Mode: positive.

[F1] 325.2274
Intense: 86.097 [C5H12N+], 91.055 [C7H7+]
Moderate: 233.165 [C14H21N2O+ (C7H8 lost)], 84.081 [C5H10N+], 325.227 [C21H29N2O+ precursor], 224.100
Faint: 76.899, 183.803, 236.192
-> The ion is C21H29N2O+. Likely class: Carboxylic acids and derivatives. Elutes at 182 s.

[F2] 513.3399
Intense: 513.340 [C26H50NaO8+ precursor], 453.319 [C24H46NaO6+ (C2H4O2 lost)]
Faint: 303.342, 57.037, 191.942, 57.039
-> Ion C26H50NaO8+, likely [M+Na]+ of C26H50O8; structure open. Elutes at 284 s.
Structure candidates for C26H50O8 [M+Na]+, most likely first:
  Tetrasclerol C, CCCCCCCCCC(O)C(O)CCC(O)C(O)CCCC(CCCCC(=O)O)OC(C)=O, p=0.36
  not listed, p=0.64

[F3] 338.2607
Intense: 91.055 [C7H7+], 302.284, 338.261 [C21H37ClN+ precursor], 210.222 [C14H28N+ (C7H9Cl lost)]
Moderate: 58.066 [C3H8N+]
Faint: 224.089, 246.196, 224.111
-> The ion is C21H37ClN+. Likely class: Benzene and substituted derivatives. Elutes at 286 s.

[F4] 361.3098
Intense: 361.310 [C24H41O2+ precursor], 93.070 [C7H9+], 121.101 [C9H13+], 81.070 [C6H9+], 107.086 [C8H11+], 95.086 [C7H11+], 67.055 [C5H7+], 135.117 [C10H15+]
Moderate: 79.055 [C6H7+], 57.071 [C4H9+], 109.102 [C8H13+], 69.071 [C5H9+], 105.070 [C8H9+], 83.086 [C6H11+]
-> The ion is C24H41O2+. Likely class: Fatty Acyls. Elutes at 305 s.

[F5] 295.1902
Intense: 57.071 [C4H9+], 193.123 [C12H17O2+ (C5H10O2 lost)], 133.065 [C9H9O+ (C8H18O3 lost)], 137.060 [C8H9O2+ (C9H18O2 lost)]
Moderate: 221.118 [C13H17O3+ (C4H10O lost)], 165.054 [C9H9O3+ (C8H18O lost)], 83.086 [C6H11+], 183.065 [C9H11O4+ (C8H16 lost)], 101.024 [C4H5O3+ (C13H22O lost)], 179.106 [C11H15O2+ (C6H12O2 lost)], 133.101 [C10H13+ (C7H14O4 lost)], 267.195, 175.111 [C12H15O+ (C5H12O3 lost)], 119.085 [C9H11+ (C8H16O4 lost)]
-> The ion is C17H27O4+. Elutes at 312 s.
Structure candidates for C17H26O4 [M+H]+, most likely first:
  CC(C)(C)C1=CC(O)(CCC(=O)O)C=C(C(C)(C)C)C1=O, p=0.14
  not listed, p=0.86

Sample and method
Organisms in the study include: Botrytis cinerea, Bacillus subtilis
Instrument: Q Exactive HF
Method: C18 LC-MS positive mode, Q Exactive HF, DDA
Dataset: Botrytis-Bacillus - Interaction
